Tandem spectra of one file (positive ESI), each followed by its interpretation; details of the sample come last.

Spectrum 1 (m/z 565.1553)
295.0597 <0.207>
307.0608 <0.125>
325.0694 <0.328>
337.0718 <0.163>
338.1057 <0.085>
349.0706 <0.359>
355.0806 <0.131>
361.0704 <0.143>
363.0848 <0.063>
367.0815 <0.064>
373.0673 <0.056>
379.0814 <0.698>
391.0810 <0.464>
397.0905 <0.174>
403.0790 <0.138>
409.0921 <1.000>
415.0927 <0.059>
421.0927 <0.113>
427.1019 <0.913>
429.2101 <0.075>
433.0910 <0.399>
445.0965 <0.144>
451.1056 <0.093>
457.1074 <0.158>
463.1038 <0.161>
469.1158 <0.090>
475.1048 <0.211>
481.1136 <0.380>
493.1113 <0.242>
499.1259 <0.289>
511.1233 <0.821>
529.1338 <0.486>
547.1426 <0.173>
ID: [M+H]+ of Isoschaftoside (C26H28O14); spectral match. O=c1cc(-c2ccc(O)cc2)oc2c(C3OC(CO)C(O)C(O)C3O)c(O)c(C3OCC(O)C(O)C3O)c(O)c12 Could also be Schaftoside (O=c1cc(-c2ccc(O)cc2)oc2c(C3OCC(O)C(O)C3O)c(O)c(C3OC(CO)C(O)C(O)C3O)c(O)c12). Belongs to Phenylpropanoids and polyketides / Flavonoids. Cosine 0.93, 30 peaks. RT = 207 s.
Annotated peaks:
  295.0597 = C17H11O5+
  307.0608 = C18H11O5+
  337.0718 = C19H13O6+
  355.0806 = C19H15O7+
  367.0815 = C20H15O7+
  421.0927 = C23H17O8+
  427.1019 = C22H19O9+
  433.0910 = C24H17O8+
  445.0965 = C18H21O13+
  463.1038 = C25H19O9+
  475.1048 = C26H19O9+ loss of H10O5
  481.1136 = C25H21O10+ loss of CH8O4
  499.1259 = C25H23O11+ loss of CH6O3
  511.1233 = C26H23O11+ loss of 3 H2O
  529.1338 = C26H25O12+ loss of 2 H2O

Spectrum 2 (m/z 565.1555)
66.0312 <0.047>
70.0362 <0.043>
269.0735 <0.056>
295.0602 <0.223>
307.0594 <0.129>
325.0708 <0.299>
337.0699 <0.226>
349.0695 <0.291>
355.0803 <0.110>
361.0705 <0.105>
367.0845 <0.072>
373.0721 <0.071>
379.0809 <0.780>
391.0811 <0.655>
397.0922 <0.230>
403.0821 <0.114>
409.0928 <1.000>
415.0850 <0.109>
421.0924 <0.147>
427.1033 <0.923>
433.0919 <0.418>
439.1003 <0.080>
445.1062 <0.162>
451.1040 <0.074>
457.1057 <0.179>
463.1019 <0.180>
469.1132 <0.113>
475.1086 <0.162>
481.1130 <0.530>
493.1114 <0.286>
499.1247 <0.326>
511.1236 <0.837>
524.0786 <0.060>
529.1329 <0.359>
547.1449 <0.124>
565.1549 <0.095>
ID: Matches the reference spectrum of Isoschaftoside. Formula C26H28O14, ion [M+H]+, structure O=c1cc(-c2ccc(O)cc2)oc2c(C3OC(CO)C(O)C(O)C3O)c(O)c(C3OCC(O)C(O)C3O)c(O)c12. The spectrum does not separate it from Schaftoside (O=c1cc(-c2ccc(O)cc2)oc2c(C3OCC(O)C(O)C3O)c(O)c(C3OC(CO)C(O)C(O)C3O)c(O)c12). Class: Phenylpropanoids and polyketides > Flavonoids. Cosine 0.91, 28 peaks. RT = 204 s.
Annotated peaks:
  295.0602 = C17H11O5+
  307.0594 = C18H11O5+
  325.0708 = C18H13O6+
  337.0699 = C19H13O6+
  397.0922 = C21H17O8+
  403.0821 = C23H15O7+
  421.0924 = C23H17O8+
  427.1033 = C22H19O9+
  433.0919 = C24H17O8+
  451.1040 = C24H19O9+
  463.1019 = C25H19O9+
  469.1132 = C24H21O10+ loss of C2H8O4
  475.1086 = C19H23O14+ loss of C7H6
  481.1130 = C25H21O10+ loss of CH8O4
  499.1247 = C25H23O11+ loss of CH6O3
  511.1236 = C26H23O11+ loss of 3 H2O
  529.1329 = C26H25O12+ loss of 2 H2O
  565.1549 = C26H29O14+ (precursor)

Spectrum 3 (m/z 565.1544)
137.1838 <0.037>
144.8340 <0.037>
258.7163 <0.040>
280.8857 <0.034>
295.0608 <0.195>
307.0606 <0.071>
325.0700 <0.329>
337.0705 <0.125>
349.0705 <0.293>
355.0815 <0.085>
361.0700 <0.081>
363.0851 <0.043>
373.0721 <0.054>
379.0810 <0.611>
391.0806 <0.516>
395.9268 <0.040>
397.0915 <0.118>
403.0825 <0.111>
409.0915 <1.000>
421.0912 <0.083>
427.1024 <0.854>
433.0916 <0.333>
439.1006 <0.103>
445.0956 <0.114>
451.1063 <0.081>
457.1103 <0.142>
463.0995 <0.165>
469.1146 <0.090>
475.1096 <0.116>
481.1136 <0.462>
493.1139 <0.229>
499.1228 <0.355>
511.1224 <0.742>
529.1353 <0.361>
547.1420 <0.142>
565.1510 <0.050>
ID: [M+H]+ of Isoschaftoside (C26H28O14); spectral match. O=c1cc(-c2ccc(O)cc2)oc2c(C3OC(CO)C(O)C(O)C3O)c(O)c(C3OCC(O)C(O)C3O)c(O)c12 Ambiguous: Schaftoside (O=c1cc(-c2ccc(O)cc2)oc2c(C3OCC(O)C(O)C3O)c(O)c(C3OC(CO)C(O)C(O)C3O)c(O)c12) fits too. Class: Flavonoids. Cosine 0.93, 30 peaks. RT = 210 s.
Annotated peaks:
  295.0608 = C17H11O5+
  307.0606 = C18H11O5+
  325.0700 = C18H13O6+
  337.0705 = C19H13O6+
  355.0815 = C19H15O7+
  397.0915 = C21H17O8+
  403.0825 = C23H15O7+
  421.0912 = C23H17O8+
  427.1024 = C22H19O9+
  433.0916 = C24H17O8+
  469.1146 = C24H21O10+ loss of C2H8O4
  475.1096 = C19H23O14+ loss of C7H6
  481.1136 = C25H21O10+ loss of CH8O4
  493.1139 = C26H21O10+ loss of H8O4
  499.1228 = C25H23O11+ loss of CH6O3
  511.1224 = C26H23O11+ loss of 3 H2O
  529.1353 = C26H25O12+ loss of 2 H2O
  565.1510 = C26H29O14+ (precursor)

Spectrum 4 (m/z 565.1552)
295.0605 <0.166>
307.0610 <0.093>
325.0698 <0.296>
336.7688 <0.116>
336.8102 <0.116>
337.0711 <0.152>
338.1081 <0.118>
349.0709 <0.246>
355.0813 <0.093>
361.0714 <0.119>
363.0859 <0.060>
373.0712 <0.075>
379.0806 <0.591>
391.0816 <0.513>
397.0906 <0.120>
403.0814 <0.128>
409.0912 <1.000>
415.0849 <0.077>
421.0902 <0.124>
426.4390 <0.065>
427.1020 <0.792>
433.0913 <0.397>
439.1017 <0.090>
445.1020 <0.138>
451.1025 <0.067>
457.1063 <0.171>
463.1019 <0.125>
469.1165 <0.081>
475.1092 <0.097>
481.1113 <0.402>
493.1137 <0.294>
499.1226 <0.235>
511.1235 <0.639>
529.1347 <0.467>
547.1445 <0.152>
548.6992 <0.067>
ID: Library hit: Isoschaftoside; C26H28O14; [M+H]+; O=c1cc(-c2ccc(O)cc2)oc2c(C3OC(CO)C(O)C(O)C3O)c(O)c(C3OCC(O)C(O)C3O)c(O)c12. The isomer Schaftoside (O=c1cc(-c2ccc(O)cc2)oc2c(C3OCC(O)C(O)C3O)c(O)c(C3OC(CO)C(O)C(O)C3O)c(O)c12) fits about as well. (Phenylpropanoids and polyketides / Flavonoids). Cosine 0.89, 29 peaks. RT = 207 s.
Annotated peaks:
  295.0605 = C17H11O5+
  307.0610 = C18H11O5+
  337.0711 = C19H13O6+
  355.0813 = C19H15O7+
  403.0814 = C23H15O7+
  427.1020 = C22H19O9+
  433.0913 = C24H17O8+
  439.1017 = C23H19O9+
  451.1025 = C24H19O9+
  463.1019 = C25H19O9+
  475.1092 = C19H23O14+ loss of C7H6
  493.1137 = C26H21O10+ loss of H8O4
  499.1226 = C25H23O11+ loss of CH6O3
  511.1235 = C26H23O11+ loss of 3 H2O
  529.1347 = C26H25O12+ loss of 2 H2O

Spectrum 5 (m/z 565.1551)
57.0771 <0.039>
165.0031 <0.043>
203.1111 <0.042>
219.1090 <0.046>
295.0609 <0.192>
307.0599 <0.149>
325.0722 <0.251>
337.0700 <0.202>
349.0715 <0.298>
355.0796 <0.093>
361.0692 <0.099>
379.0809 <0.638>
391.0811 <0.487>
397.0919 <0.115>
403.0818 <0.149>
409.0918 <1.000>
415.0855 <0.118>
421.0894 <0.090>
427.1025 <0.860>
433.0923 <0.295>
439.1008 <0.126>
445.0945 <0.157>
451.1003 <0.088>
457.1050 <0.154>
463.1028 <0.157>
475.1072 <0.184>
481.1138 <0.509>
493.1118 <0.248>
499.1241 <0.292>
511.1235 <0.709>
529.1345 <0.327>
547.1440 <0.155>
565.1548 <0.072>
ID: [M+H]+ of Isoschaftoside (C26H28O14); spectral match. O=c1cc(-c2ccc(O)cc2)oc2c(C3OC(CO)C(O)C(O)C3O)c(O)c(C3OCC(O)C(O)C3O)c(O)c12 The spectrum does not separate it from Schaftoside (O=c1cc(-c2ccc(O)cc2)oc2c(C3OCC(O)C(O)C3O)c(O)c(C3OC(CO)C(O)C(O)C3O)c(O)c12). (Phenylpropanoids and polyketides / Flavonoids). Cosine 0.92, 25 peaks. RT = 208 s.
Annotated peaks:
  295.0609 = C17H11O5+
  307.0599 = C18H11O5+
  325.0722 = C18H13O6+
  337.0700 = C19H13O6+
  403.0818 = C23H15O7+
  427.1025 = C22H19O9+
  433.0923 = C24H17O8+
  463.1028 = C25H19O9+
  475.1072 = C19H23O14+ loss of C7H6
  481.1138 = C25H21O10+ loss of CH8O4
  493.1118 = C26H21O10+ loss of H8O4
  499.1241 = C25H23O11+ loss of CH6O3
  511.1235 = C26H23O11+ loss of 3 H2O
  529.1345 = C26H25O12+ loss of 2 H2O
  565.1548 = C26H29O14+ (precursor)

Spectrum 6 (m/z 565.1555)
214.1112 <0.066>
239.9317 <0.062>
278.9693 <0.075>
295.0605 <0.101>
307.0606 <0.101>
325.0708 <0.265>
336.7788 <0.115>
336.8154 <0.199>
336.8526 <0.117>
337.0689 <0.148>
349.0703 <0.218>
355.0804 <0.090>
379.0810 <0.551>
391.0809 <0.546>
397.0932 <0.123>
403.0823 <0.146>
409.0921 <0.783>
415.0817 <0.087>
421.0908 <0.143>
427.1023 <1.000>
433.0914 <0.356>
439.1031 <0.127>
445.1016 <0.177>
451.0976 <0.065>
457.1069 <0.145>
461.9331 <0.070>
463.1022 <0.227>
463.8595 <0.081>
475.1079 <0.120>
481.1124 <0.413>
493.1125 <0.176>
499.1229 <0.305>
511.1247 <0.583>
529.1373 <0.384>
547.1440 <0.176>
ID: [M+H]+, C26H28O14, O=c1cc(-c2ccc(O)cc2)oc2c(C3OC(CO)C(O)C(O)C3O)c(O)c(C3OCC(O)C(O)C3O)c(O)c12, Isoschaftoside [level 2] Ambiguous: Schaftoside (O=c1cc(-c2ccc(O)cc2)oc2c(C3OCC(O)C(O)C3O)c(O)c(C3OC(CO)C(O)C(O)C3O)c(O)c12) fits too. Compound class: Flavonoids. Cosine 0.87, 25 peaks. RT = 201 s.
Annotated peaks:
  295.0605 = C17H11O5+
  307.0606 = C18H11O5+
  325.0708 = C18H13O6+
  355.0804 = C19H15O7+
  397.0932 = C21H17O8+
  403.0823 = C23H15O7+
  421.0908 = C23H17O8+
  427.1023 = C22H19O9+
  433.0914 = C24H17O8+
  439.1031 = C23H19O9+
  463.1022 = C25H19O9+
  475.1079 = C19H23O14+ loss of C7H6
  481.1124 = C25H21O10+ loss of CH8O4
  493.1125 = C26H21O10+ loss of H8O4
  499.1229 = C25H23O11+ loss of CH6O3
  511.1247 = C26H23O11+ loss of 3 H2O

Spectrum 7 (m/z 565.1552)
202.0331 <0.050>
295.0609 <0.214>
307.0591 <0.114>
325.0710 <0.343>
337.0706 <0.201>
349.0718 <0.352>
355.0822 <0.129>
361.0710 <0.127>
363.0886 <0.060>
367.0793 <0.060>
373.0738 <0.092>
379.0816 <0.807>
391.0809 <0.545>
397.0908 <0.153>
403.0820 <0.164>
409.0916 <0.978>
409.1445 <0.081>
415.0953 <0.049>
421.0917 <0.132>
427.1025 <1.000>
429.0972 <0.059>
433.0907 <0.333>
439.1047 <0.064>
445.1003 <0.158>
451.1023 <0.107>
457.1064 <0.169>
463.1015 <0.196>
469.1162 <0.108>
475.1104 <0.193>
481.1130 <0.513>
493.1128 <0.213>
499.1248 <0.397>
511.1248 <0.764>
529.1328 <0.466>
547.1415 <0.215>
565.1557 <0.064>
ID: Isoschaftoside, C26H28O14, [M+H]+, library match (level 2). SMILES O=c1cc(-c2ccc(O)cc2)oc2c(C3OC(CO)C(O)C(O)C3O)c(O)c(C3OCC(O)C(O)C3O)c(O)c12 Alternative with the same formula: Schaftoside (O=c1cc(-c2ccc(O)cc2)oc2c(C3OCC(O)C(O)C3O)c(O)c(C3OC(CO)C(O)C(O)C3O)c(O)c12). (Phenylpropanoids and polyketides / Flavonoids). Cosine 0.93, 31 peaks. RT = 209 s.
Annotated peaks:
  295.0609 = C17H11O5+
  325.0710 = C18H13O6+
  337.0706 = C19H13O6+
  355.0822 = C19H15O7+
  397.0908 = C21H17O8+
  403.0820 = C23H15O7+
  421.0917 = C23H17O8+
  427.1025 = C22H19O9+
  433.0907 = C24H17O8+
  439.1047 = C23H19O9+
  451.1023 = C24H19O9+
  463.1015 = C25H19O9+
  481.1130 = C25H21O10+ loss of CH8O4
  493.1128 = C26H21O10+ loss of H8O4
  499.1248 = C25H23O11+ loss of CH6O3
  511.1248 = C26H23O11+ loss of 3 H2O
  529.1328 = C26H25O12+ loss of 2 H2O
  565.1557 = C26H29O14+ (precursor)

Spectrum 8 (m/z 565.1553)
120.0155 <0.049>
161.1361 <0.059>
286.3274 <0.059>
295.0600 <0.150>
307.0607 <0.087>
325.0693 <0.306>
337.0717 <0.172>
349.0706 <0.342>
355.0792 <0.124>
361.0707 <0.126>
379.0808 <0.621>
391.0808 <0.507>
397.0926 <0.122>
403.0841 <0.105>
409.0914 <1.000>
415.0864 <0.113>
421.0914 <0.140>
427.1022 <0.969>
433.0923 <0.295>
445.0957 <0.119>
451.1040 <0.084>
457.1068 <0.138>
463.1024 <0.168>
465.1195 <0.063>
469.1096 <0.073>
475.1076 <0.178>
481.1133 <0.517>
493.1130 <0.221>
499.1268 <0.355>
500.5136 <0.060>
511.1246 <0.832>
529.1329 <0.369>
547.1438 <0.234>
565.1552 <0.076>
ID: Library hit: Isoschaftoside; C26H28O14; [M+H]+; c1(C2OCC(O)C(O)C2O)c(O)c(C2OC(CO)C(O)C(O)C2O)c2oc(-c3ccc(O)cc3)cc(=O)c2c1O. Alternative with the same formula: Schaftoside (O=c1cc(-c2ccc(O)cc2)oc2c(C3OCC(O)C(O)C3O)c(O)c(C3OC(CO)C(O)C(O)C3O)c(O)c12). (Flavonoids). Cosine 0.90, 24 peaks. RT = 203 s.
Annotated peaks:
  295.0600 = C17H11O5+
  307.0607 = C18H11O5+
  337.0717 = C19H13O6+
  415.0864 = C17H19O12+
  421.0914 = C23H17O8+
  427.1022 = C22H19O9+
  433.0923 = C24H17O8+
  463.1024 = C25H19O9+
  475.1076 = C19H23O14+ loss of C7H6
  481.1133 = C25H21O10+ loss of CH8O4
  493.1130 = C26H21O10+ loss of H8O4
  511.1246 = C26H23O11+ loss of 3 H2O
  529.1329 = C26H25O12+ loss of 2 H2O
  565.1552 = C26H29O14+ (precursor)

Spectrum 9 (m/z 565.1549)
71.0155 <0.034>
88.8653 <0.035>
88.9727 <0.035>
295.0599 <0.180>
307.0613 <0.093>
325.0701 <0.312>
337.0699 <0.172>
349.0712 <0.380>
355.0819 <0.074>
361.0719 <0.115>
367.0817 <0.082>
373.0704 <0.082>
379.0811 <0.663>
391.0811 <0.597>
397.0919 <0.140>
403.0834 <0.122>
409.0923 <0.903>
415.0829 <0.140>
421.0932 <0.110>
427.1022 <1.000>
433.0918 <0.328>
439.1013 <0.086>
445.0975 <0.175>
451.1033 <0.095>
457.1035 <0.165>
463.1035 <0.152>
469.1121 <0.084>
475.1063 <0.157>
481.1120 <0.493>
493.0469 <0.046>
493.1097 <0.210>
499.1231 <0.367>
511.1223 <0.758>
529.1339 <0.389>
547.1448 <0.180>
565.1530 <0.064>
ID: Level 2: Isoschaftoside | C26H28O14 | [M+H]+ | O=c1cc(-c2ccc(O)cc2)oc2c(C3OC(CO)C(O)C(O)C3O)c(O)c(C3OCC(O)C(O)C3O)c(O)c12 The isomer Schaftoside (O=c1cc(-c2ccc(O)cc2)oc2c(C3OCC(O)C(O)C3O)c(O)c(C3OC(CO)C(O)C(O)C3O)c(O)c12) fits about as well. Class: Phenylpropanoids and polyketides / Flavonoids. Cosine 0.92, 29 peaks. RT = 209 s.
Annotated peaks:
  295.0599 = C17H11O5+
  307.0613 = C18H11O5+
  325.0701 = C18H13O6+
  337.0699 = C19H13O6+
  355.0819 = C19H15O7+
  367.0817 = C20H15O7+
  397.0919 = C21H17O8+
  403.0834 = C23H15O7+
  421.0932 = C23H17O8+
  427.1022 = C22H19O9+
  433.0918 = C24H17O8+
  439.1013 = C23H19O9+
  445.0975 = C18H21O13+
  451.1033 = C24H19O9+
  463.1035 = C25H19O9+
  469.1121 = C24H21O10+ loss of C2H8O4
  481.1120 = C25H21O10+ loss of CH8O4
  499.1231 = C25H23O11+ loss of CH6O3
  511.1223 = C26H23O11+ loss of 3 H2O
  529.1339 = C26H25O12+ loss of 2 H2O
  565.1530 = C26H29O14+ (precursor)

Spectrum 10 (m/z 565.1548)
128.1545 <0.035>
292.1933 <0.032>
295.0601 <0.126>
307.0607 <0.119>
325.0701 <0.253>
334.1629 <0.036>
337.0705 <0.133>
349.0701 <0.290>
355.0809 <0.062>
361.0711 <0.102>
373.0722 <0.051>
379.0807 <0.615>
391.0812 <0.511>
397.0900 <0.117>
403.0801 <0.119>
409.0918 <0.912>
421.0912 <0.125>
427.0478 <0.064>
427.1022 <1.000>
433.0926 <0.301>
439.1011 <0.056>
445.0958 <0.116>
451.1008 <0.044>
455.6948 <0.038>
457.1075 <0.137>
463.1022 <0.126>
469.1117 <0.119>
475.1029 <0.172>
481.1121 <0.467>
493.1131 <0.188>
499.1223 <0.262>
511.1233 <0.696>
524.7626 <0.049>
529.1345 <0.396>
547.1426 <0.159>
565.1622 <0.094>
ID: Level 2: Isoschaftoside | C26H28O14 | [M+H]+ | O=c1cc(-c2ccc(O)cc2)oc2c(C3OC(CO)C(O)C(O)C3O)c(O)c(C3OCC(O)C(O)C3O)c(O)c12 The isomer Schaftoside (O=c1cc(-c2ccc(O)cc2)oc2c(C3OCC(O)C(O)C3O)c(O)c(C3OC(CO)C(O)C(O)C3O)c(O)c12) fits about as well. (Flavonoids). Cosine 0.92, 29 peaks. RT = 211 s.
Annotated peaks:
  295.0601 = C17H11O5+
  307.0607 = C18H11O5+
  325.0701 = C18H13O6+
  337.0705 = C19H13O6+
  355.0809 = C19H15O7+
  421.0912 = C23H17O8+
  427.1022 = C22H19O9+
  433.0926 = C24H17O8+
  463.1022 = C25H19O9+
  475.1029 = C26H19O9+ loss of H10O5
  481.1121 = C25H21O10+ loss of CH8O4
  493.1131 = C26H21O10+ loss of H8O4
  499.1223 = C25H23O11+ loss of CH6O3
  511.1233 = C26H23O11+ loss of 3 H2O
  529.1345 = C26H25O12+ loss of 2 H2O
  565.1622 = C26H29O14+ (precursor)

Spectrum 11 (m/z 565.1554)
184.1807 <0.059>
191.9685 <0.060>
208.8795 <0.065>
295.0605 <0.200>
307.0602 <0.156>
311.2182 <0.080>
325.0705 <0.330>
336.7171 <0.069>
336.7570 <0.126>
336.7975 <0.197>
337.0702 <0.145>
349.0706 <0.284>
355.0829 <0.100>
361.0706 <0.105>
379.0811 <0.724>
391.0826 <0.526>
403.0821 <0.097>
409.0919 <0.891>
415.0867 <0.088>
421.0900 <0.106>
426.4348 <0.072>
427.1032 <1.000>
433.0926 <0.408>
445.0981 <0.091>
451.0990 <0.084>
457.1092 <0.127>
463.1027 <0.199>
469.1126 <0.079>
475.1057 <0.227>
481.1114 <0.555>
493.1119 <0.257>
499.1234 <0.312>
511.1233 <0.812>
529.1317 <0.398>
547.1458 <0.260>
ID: Level 2: Isoschaftoside | C26H28O14 | [M+H]+ | O=c1cc(-c2ccc(O)cc2)oc2c(C3OC(CO)C(O)C(O)C3O)c(O)c(C3OCC(O)C(O)C3O)c(O)c12 The isomer Schaftoside (O=c1cc(-c2ccc(O)cc2)oc2c(C3OCC(O)C(O)C3O)c(O)c(C3OC(CO)C(O)C(O)C3O)c(O)c12) fits about as well. Class: Phenylpropanoids and polyketides > Flavonoids. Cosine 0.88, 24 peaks. RT = 201 s.
Annotated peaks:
  295.0605 = C17H11O5+
  307.0602 = C18H11O5+
  325.0705 = C18H13O6+
  337.0702 = C19H13O6+
  355.0829 = C19H15O7+
  403.0821 = C23H15O7+
  415.0867 = C17H19O12+
  427.1032 = C22H19O9+
  433.0926 = C24H17O8+
  445.0981 = C18H21O13+
  463.1027 = C25H19O9+
  493.1119 = C26H21O10+ loss of H8O4
  499.1234 = C25H23O11+ loss of CH6O3
  511.1233 = C26H23O11+ loss of 3 H2O

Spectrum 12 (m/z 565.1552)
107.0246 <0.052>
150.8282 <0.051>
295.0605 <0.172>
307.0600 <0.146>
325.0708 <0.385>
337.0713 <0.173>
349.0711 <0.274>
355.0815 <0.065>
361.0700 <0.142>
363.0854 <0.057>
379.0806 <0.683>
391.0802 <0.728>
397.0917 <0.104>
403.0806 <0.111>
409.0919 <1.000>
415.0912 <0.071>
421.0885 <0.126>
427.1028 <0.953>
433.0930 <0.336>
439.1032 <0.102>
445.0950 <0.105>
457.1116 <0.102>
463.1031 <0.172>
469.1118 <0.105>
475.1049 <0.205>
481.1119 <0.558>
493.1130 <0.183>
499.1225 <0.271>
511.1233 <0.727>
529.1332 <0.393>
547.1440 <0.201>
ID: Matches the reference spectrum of Isoschaftoside. Formula C26H28O14, ion [M+H]+, structure O=c1cc(-c2ccc(O)cc2)oc2c(C3OC(CO)C(O)C(O)C3O)c(O)c(C3OCC(O)C(O)C3O)c(O)c12. The isomer Schaftoside (O=c1cc(-c2ccc(O)cc2)oc2c(C3OCC(O)C(O)C3O)c(O)c(C3OC(CO)C(O)C(O)C3O)c(O)c12) fits about as well. Belongs to Phenylpropanoids and polyketides > Flavonoids. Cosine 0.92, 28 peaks. RT = 206 s.
Annotated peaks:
  295.0605 = C17H11O5+
  307.0600 = C18H11O5+
  325.0708 = C18H13O6+
  337.0713 = C19H13O6+
  355.0815 = C19H15O7+
  397.0917 = C21H17O8+
  403.0806 = C23H15O7+
  427.1028 = C22H19O9+
  433.0930 = C24H17O8+
  439.1032 = C23H19O9+
  463.1031 = C25H19O9+
  469.1118 = C24H21O10+ loss of C2H8O4
  475.1049 = C26H19O9+ loss of H10O5
  481.1119 = C25H21O10+ loss of CH8O4
  493.1130 = C26H21O10+ loss of H8O4
  499.1225 = C25H23O11+ loss of CH6O3
  511.1233 = C26H23O11+ loss of 3 H2O
  529.1332 = C26H25O12+ loss of 2 H2O

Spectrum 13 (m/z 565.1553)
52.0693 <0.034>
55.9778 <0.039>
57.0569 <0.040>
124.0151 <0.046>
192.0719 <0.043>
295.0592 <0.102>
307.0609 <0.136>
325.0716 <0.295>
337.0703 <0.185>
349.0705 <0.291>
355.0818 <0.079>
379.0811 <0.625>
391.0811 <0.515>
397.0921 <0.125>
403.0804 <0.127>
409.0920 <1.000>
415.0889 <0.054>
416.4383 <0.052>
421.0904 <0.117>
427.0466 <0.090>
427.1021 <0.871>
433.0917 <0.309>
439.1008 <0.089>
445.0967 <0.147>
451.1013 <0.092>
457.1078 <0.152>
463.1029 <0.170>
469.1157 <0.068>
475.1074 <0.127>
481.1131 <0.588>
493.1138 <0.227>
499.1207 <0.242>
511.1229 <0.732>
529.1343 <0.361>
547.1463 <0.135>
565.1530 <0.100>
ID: Level 2: Isoschaftoside | C26H28O14 | [M+H]+ | O=c1cc(-c2ccc(O)cc2)oc2c(C3OC(CO)C(O)C(O)C3O)c(O)c(C3OCC(O)C(O)C3O)c(O)c12 Could also be Schaftoside (O=c1cc(-c2ccc(O)cc2)oc2c(C3OCC(O)C(O)C3O)c(O)c(C3OC(CO)C(O)C(O)C3O)c(O)c12). (Phenylpropanoids and polyketides > Flavonoids). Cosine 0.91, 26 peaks. RT = 205 s.
Annotated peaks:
  307.0609 = C18H11O5+
  325.0716 = C18H13O6+
  337.0703 = C19H13O6+
  355.0818 = C19H15O7+
  397.0921 = C21H17O8+
  403.0804 = C23H15O7+
  427.1021 = C22H19O9+
  433.0917 = C24H17O8+
  445.0967 = C18H21O13+
  451.1013 = C24H19O9+
  463.1029 = C25H19O9+
  475.1074 = C19H23O14+ loss of C7H6
  481.1131 = C25H21O10+ loss of CH8O4
  493.1138 = C26H21O10+ loss of H8O4
  511.1229 = C26H23O11+ loss of 3 H2O
  529.1343 = C26H25O12+ loss of 2 H2O
  565.1530 = C26H29O14+ (precursor)

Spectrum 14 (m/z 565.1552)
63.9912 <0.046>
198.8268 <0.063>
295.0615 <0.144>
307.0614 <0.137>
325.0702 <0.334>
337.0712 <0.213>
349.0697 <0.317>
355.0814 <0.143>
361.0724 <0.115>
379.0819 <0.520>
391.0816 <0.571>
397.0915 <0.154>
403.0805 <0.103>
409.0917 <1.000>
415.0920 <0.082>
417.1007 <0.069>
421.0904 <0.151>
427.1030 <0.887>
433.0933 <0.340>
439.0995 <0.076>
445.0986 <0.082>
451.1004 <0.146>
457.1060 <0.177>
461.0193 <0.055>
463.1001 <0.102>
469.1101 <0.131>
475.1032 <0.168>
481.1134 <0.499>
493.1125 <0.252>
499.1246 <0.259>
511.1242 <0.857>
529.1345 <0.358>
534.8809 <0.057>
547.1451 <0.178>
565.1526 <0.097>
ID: Putatively Isoschaftoside (C26H28O14, [M+H]+): O=c1cc(-c2ccc(O)cc2)oc2c(C3OC(CO)C(O)C(O)C3O)c(O)c(C3OCC(O)C(O)C3O)c(O)c12 Could also be Schaftoside (O=c1cc(-c2ccc(O)cc2)oc2c(C3OCC(O)C(O)C3O)c(O)c(C3OC(CO)C(O)C(O)C3O)c(O)c12). Class: Phenylpropanoids and polyketides > Flavonoids. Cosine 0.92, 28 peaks. RT = 203 s.
Annotated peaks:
  295.0615 = C17H11O5+
  307.0614 = C18H11O5+
  325.0702 = C18H13O6+
  337.0712 = C19H13O6+
  355.0814 = C19H15O7+
  397.0915 = C21H17O8+
  403.0805 = C23H15O7+
  427.1030 = C22H19O9+
  433.0933 = C24H17O8+
  445.0986 = C18H21O13+
  475.1032 = C26H19O9+ loss of H10O5
  481.1134 = C25H21O10+ loss of CH8O4
  493.1125 = C26H21O10+ loss of H8O4
  499.1246 = C25H23O11+ loss of CH6O3
  511.1242 = C26H23O11+ loss of 3 H2O
  529.1345 = C26H25O12+ loss of 2 H2O
  565.1526 = C26H29O14+ (precursor)

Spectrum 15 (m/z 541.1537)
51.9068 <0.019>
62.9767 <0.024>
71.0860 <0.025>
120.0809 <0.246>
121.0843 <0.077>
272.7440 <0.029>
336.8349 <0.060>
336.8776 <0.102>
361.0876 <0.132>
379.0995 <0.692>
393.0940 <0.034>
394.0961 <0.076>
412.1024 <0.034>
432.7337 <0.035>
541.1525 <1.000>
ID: No annotation. RT = 157 s

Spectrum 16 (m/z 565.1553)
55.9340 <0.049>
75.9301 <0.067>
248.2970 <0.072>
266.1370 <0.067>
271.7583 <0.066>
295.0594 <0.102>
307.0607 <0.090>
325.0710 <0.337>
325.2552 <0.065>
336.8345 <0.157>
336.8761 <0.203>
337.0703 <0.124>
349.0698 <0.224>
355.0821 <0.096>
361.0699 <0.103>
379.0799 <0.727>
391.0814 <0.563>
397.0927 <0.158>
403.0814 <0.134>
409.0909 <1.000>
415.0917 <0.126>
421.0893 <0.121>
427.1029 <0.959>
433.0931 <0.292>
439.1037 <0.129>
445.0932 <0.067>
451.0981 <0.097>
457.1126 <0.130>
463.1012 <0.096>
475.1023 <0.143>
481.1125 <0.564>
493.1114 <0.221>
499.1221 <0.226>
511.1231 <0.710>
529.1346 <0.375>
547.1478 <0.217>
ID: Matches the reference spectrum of Isoschaftoside. Formula C26H28O14, ion [M+H]+, structure O=c1cc(-c2ccc(O)cc2)oc2c(C3OC(CO)C(O)C(O)C3O)c(O)c(C3OCC(O)C(O)C3O)c(O)c12. The spectrum does not separate it from Schaftoside (O=c1cc(-c2ccc(O)cc2)oc2c(C3OCC(O)C(O)C3O)c(O)c(C3OC(CO)C(O)C(O)C3O)c(O)c12). (Phenylpropanoids and polyketides > Flavonoids). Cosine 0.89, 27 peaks. RT = 124 s.
Annotated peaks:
  295.0594 = C17H11O5+
  307.0607 = C18H11O5+
  325.0710 = C18H13O6+
  337.0703 = C19H13O6+
  355.0821 = C19H15O7+
  397.0927 = C21H17O8+
  403.0814 = C23H15O7+
  427.1029 = C22H19O9+
  433.0931 = C24H17O8+
  439.1037 = C23H19O9+
  445.0932 = C25H17O8+
  463.1012 = C25H19O9+
  475.1023 = C26H19O9+ loss of H10O5
  481.1125 = C25H21O10+ loss of CH8O4
  511.1231 = C26H23O11+ loss of 3 H2O
  529.1346 = C26H25O12+ loss of 2 H2O

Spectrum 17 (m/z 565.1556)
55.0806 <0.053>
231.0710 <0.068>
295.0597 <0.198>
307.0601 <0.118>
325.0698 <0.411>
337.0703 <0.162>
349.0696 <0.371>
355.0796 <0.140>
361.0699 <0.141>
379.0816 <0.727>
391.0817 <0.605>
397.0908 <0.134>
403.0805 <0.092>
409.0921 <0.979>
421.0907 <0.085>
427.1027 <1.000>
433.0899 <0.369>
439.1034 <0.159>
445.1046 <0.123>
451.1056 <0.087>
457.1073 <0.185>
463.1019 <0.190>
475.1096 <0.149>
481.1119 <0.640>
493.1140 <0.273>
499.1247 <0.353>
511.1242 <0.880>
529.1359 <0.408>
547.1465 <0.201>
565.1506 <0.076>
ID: [M+H]+, C26H28O14, O=c1cc(-c2ccc(O)cc2)oc2c(C3OC(CO)C(O)C(O)C3O)c(O)c(C3OCC(O)C(O)C3O)c(O)c12, Isoschaftoside [level 2] Ambiguous: Schaftoside (O=c1cc(-c2ccc(O)cc2)oc2c(C3OCC(O)C(O)C3O)c(O)c(C3OC(CO)C(O)C(O)C3O)c(O)c12) fits too. Belongs to Flavonoids. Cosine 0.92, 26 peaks. RT = 202 s.
Annotated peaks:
  295.0597 = C17H11O5+
  307.0601 = C18H11O5+
  337.0703 = C19H13O6+
  397.0908 = C21H17O8+
  403.0805 = C23H15O7+
  421.0907 = C23H17O8+
  427.1027 = C22H19O9+
  439.1034 = C23H19O9+
  463.1019 = C25H19O9+
  475.1096 = C19H23O14+ loss of C7H6
  481.1119 = C25H21O10+ loss of CH8O4
  493.1140 = C26H21O10+ loss of H8O4
  499.1247 = C25H23O11+ loss of CH6O3
  511.1242 = C26H23O11+ loss of 3 H2O
  529.1359 = C26H25O12+ loss of 2 H2O
  565.1506 = C26H29O14+ (precursor)

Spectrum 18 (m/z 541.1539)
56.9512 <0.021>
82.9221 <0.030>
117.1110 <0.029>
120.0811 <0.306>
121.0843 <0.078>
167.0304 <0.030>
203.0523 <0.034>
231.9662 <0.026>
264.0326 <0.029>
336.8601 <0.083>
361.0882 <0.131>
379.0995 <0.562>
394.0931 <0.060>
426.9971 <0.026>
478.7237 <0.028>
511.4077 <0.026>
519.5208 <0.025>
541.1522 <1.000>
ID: No annotation. RT = 156 s

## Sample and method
Organism or sample type: Galega officinalis
Mass spectrometer: Orbitrap Fusion
Setting: botanical garden, adult live plants
Study: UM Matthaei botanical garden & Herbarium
Tags: Plant peptides
